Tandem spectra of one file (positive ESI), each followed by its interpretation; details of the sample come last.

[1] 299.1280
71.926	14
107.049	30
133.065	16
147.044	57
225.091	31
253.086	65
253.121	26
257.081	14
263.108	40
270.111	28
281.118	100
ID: Likely formula C18H18O4 ([M+H]+, ion C18H19O4+). (p = 0.99). Observed at 202 s.
Candidates for C18H18O4 [M+H]+, with the chance of each: 0.22 Enterolactone, O=C1OCC(Cc2cccc(O)c2)C1Cc1cccc(O)c1; 0.78 other
Peak formulas, by exact mass: m/z 281.118 C18H17O3+; m/z 263.108 C18H15O2+; m/z 257.081 C15H13O4+; m/z 253.086 C16H13O3+; m/z 225.091 C15H13O2+; m/z 147.044 C9H7O2+; m/z 133.065 C9H9O+; m/z 107.049 C7H7O+

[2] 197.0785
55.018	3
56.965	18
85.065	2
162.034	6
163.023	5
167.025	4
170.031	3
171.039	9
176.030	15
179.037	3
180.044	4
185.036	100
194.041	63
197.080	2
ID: No annotation. Observed at 202 s.

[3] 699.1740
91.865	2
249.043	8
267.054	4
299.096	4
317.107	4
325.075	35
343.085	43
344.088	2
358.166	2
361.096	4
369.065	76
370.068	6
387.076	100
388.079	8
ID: Not annotated. Observed at 203 s.

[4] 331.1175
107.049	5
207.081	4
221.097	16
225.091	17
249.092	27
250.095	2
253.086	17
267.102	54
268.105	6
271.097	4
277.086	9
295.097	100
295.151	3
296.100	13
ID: Likely formula C18H18O6 ([M+H]+, ion C18H19O6+). (p = 0.91). Observed at 204 s.
Candidates for C18H18O6 [M+H]+, with the chance of each: 0.26 O=C(O)CCc1ccc(O)c(-c2cc(CCC(=O)O)ccc2O)c1; 0.08 O=C(O)CCc1ccc(Oc2cc(CCC(=O)O)ccc2O)cc1; 0.66 other
Peak formulas, by exact mass: m/z 295.097 C18H15O4+; m/z 277.086 C18H13O3+; m/z 267.102 C17H15O3+; m/z 253.086 C16H13O3+; m/z 249.092 C17H13O2+; m/z 225.091 C15H13O2+; m/z 221.097 C16H13O+; m/z 207.081 C15H11O+; m/z 107.049 C7H7O+

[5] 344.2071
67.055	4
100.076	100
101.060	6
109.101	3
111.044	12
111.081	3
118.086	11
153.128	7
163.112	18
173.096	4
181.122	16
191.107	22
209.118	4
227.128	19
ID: Likely formula C17H29NO6 ([M+H]+, ion C17H30NO6+). (p = 0.73). Observed at 205 s.
Peak formulas, by exact mass: m/z 227.128 C12H19O4+; m/z 181.122 C11H17O2+; m/z 163.112 C11H15O+; m/z 153.128 C10H17O+; m/z 118.086 C5H12NO2+; m/z 111.044 C6H7O2+; m/z 101.060 C5H9O2+; m/z 100.076 C5H10NO+

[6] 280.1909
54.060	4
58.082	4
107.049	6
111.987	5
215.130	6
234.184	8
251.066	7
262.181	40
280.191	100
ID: Ion formula C16H26NO3+; adduct and structure open. (p = 0.98). Observed at 207 s.
Candidates for C16H25NO3 [M+H]+, with the chance of each: 0.14 CC(C)C1C2C(=O)OC1C1(O)N(C)CC3CCC2C31C; 0.04 Serratezomine A, CC1CC2OC(=O)CC(C1O)C21CCCN2CCCC21; 0.04 CC1CC2CC34C(O)CCCN3CCCC2(O)C(=O)C14; 0.78 other
Peak formulas, by exact mass: m/z 280.191 C16H26NO3+ (precursor); m/z 262.181 C16H24NO2+; m/z 215.130 C14H17NO+•; m/z 107.049 C7H7O+

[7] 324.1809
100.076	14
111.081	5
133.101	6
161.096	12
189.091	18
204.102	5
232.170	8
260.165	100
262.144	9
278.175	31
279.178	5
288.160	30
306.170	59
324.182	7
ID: Ion formula C17H26NO5+; adduct and structure open. (p = 1.00). Observed at 208 s.
Peak formulas, by exact mass: m/z 324.182 C17H26NO5+ (precursor); m/z 306.170 C17H24NO4+; m/z 288.160 C17H22NO3+; m/z 278.175 C16H24NO3+; m/z 262.144 C15H20NO3+; m/z 260.165 C16H22NO2+; m/z 232.170 C15H22NO+; m/z 204.102 C12H14NO2+; m/z 189.091 C12H13O2+; m/z 161.096 C11H13O+; m/z 133.101 C10H13+; m/z 111.081 C7H11O+; m/z 100.076 C5H10NO+

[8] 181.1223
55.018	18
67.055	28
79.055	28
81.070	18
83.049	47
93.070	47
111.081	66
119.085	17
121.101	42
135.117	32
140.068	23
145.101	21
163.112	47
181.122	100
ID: Ion formula C11H17O2+; adduct and structure open. (p = 1.00). Observed at 209 s.
Peak formulas, by exact mass: m/z 181.122 C11H17O2+ (precursor); m/z 163.112 C11H15O+; m/z 145.101 C11H13+; m/z 135.117 C10H15+; m/z 121.101 C9H13+; m/z 119.085 C9H11+; m/z 111.081 C7H11O+; m/z 93.070 C7H9+; m/z 83.049 C5H7O+; m/z 81.070 C6H9+; m/z 79.055 C6H7+; m/z 67.055 C5H7+; m/z 55.018 C3H3O+

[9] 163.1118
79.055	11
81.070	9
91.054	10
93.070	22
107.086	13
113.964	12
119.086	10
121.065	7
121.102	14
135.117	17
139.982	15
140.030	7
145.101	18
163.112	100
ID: Ion formula C11H15O+; adduct and structure open. (p = 1.00) May be an in-source fragment of scan 8. Observed at 209 s.
Peak formulas, by exact mass: m/z 163.112 C11H15O+ (precursor); m/z 145.101 C11H13+; m/z 135.117 C10H15+; m/z 121.102 C9H13+; m/z 121.065 C8H9O+; m/z 119.086 C9H11+; m/z 107.086 C8H11+; m/z 93.070 C7H9+; m/z 91.054 C7H7+; m/z 81.070 C6H9+; m/z 79.055 C6H7+

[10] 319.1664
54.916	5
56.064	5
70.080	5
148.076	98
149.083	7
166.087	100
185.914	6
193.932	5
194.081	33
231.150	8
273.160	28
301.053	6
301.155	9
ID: Likely formula C17H22N2O4 ([M+H]+, ion C17H23N2O4+). (p = 0.94). Observed at 210 s.
Peak formulas, by exact mass: m/z 301.155 C17H21N2O3+; m/z 273.160 C16H21N2O2+; m/z 231.150 C14H19N2O+; m/z 194.081 C10H12NO3+; m/z 166.087 C9H12NO2+; m/z 148.076 C9H10NO+

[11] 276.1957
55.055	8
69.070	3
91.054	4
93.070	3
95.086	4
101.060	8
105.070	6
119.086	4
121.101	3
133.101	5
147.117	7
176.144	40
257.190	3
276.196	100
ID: Ion formula C17H26NO2+; adduct and structure open. (p = 0.99). Observed at 212 s.
Peak formulas, by exact mass: m/z 276.196 C17H26NO2+ (precursor); m/z 176.144 C12H18N+; m/z 147.117 C11H15+; m/z 133.101 C10H13+; m/z 121.101 C9H13+; m/z 119.086 C9H11+; m/z 105.070 C8H9+; m/z 101.060 C5H9O2+; m/z 95.086 C7H11+; m/z 93.070 C7H9+; m/z 91.054 C7H7+; m/z 69.070 C5H9+; m/z 55.055 C4H7+

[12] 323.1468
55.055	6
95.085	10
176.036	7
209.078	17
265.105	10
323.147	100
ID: Ion formula C15H24NaO6+; adduct and structure open. (p = 0.92). Observed at 212 s.
Peak formulas, by exact mass: m/z 323.147 C15H24NaO6+ (precursor); m/z 265.105 C12H18NaO5+; m/z 209.078 C9H14NaO4+; m/z 95.085 C7H11+; m/z 55.055 C4H7+

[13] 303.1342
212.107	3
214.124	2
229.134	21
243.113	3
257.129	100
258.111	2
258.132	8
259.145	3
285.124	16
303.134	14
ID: Likely formula C16H18N2O4 ([M+H]+, ion C16H19N2O4+). (p = 0.93). Observed at 213 s.
Candidates for C16H18N2O4 [M+H]+, with the chance of each: 0.10 C=CC1=C(C)C(=CC2=C(C)C(CCC(=O)O)C(=O)N2)NC1=O; 0.07 CCC1=C(C)C(=O)NC1=CC1=NC(=O)C(CCC(=O)O)=C1C (in silico); 0.83 other
Peak formulas, by exact mass: m/z 303.134 C16H19N2O4+ (precursor); m/z 285.124 C16H17N2O3+; m/z 257.129 C15H17N2O2+; m/z 229.134 C14H17N2O+

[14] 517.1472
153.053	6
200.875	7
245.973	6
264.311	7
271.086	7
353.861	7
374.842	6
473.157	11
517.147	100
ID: No confident match or formula. Observed at 213 s.

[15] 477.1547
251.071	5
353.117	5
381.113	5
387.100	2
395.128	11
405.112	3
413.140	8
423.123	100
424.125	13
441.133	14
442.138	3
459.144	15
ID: Ion formula C27H25O8+; adduct and structure open. (p = 0.92). Observed at 215 s.
Peak formulas, by exact mass: m/z 459.144 C27H23O7+; m/z 441.133 C27H21O6+; m/z 423.123 C27H19O5+; m/z 413.140 C26H21O5+; m/z 395.128 C26H19O4+; m/z 381.113 C25H17O4+; m/z 353.117 C24H17O3+; m/z 251.071 C16H11O3+

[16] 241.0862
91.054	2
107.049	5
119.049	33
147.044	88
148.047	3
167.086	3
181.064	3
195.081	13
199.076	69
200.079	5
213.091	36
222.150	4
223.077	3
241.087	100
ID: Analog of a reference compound (O=C1CCc2ccc(O)cc2O1); mass difference +76.0313, +C6H4. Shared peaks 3, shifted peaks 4. Formula C15H12O3, [M+H]+. The formula is firmer than the structure. Observed at 216 s.
Peak formulas, by exact mass: m/z 241.087 C15H13O3+ (precursor); m/z 213.091 C14H13O2+; m/z 199.076 C13H11O2+; m/z 195.081 C14H11O+; m/z 147.044 C9H7O2+; m/z 119.049 C8H7O+

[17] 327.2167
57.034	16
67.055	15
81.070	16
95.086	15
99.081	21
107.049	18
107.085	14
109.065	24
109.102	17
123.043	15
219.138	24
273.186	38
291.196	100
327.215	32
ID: Likely formula C18H30O5 ([M+H]+, ion C18H31O5+). (p = 0.80). Observed at 217 s.
Peak formulas, by exact mass: m/z 327.215 C18H31O5+ (precursor); m/z 291.196 C18H27O3+; m/z 273.186 C18H25O2+; m/z 109.102 C8H13+; m/z 109.065 C7H9O+; m/z 107.085 C8H11+; m/z 107.049 C7H7O+; m/z 99.081 C6H11O+; m/z 95.086 C7H11+; m/z 81.070 C6H9+; m/z 67.055 C5H7+; m/z 57.034 C3H5O+

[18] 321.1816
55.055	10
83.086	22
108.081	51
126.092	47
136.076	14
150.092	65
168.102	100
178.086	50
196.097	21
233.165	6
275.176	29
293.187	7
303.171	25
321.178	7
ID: Likely formula C17H24N2O4 ([M+H]+, ion C17H25N2O4+). (p = 0.92). Observed at 220 s.
Peak formulas, by exact mass: m/z 321.178 C17H25N2O4+ (precursor); m/z 303.171 C17H23N2O3+; m/z 293.187 C16H25N2O3+; m/z 275.176 C16H23N2O2+; m/z 233.165 C14H21N2O+; m/z 196.097 C10H14NO3+; m/z 178.086 C10H12NO2+; m/z 168.102 C9H14NO2+; m/z 150.092 C9H12NO+; m/z 136.076 C8H10NO+; m/z 126.092 C7H12NO+; m/z 108.081 C7H10N+; m/z 83.086 C6H11+; m/z 55.055 C4H7+

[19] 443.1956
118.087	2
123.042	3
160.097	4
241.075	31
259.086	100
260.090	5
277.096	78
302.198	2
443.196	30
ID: Not annotated. Observed at 221 s.

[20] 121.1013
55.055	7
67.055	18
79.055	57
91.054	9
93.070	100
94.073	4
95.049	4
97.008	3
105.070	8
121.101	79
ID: Ion formula C9H13+; adduct and structure open. Possibly formed in the source. (p = 1.00). Observed at 222 s.
Peak formulas, by exact mass: m/z 121.101 C9H13+ (precursor); m/z 105.070 C8H9+; m/z 93.070 C7H9+; m/z 91.054 C7H7+; m/z 79.055 C6H7+; m/z 67.055 C5H7+; m/z 55.055 C4H7+

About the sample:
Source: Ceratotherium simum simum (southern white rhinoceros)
MS platform: Q Exactive
Setting: zoo
Material: feces
Method: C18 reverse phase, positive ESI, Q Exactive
Extract: methanol-water (1:1)
Latitude and longitude as deposited: 32.88 N, 117.23 W
Sex: female
Health: healthy
Data set: SD Zoo - Rhino fecal samples 2019
Repository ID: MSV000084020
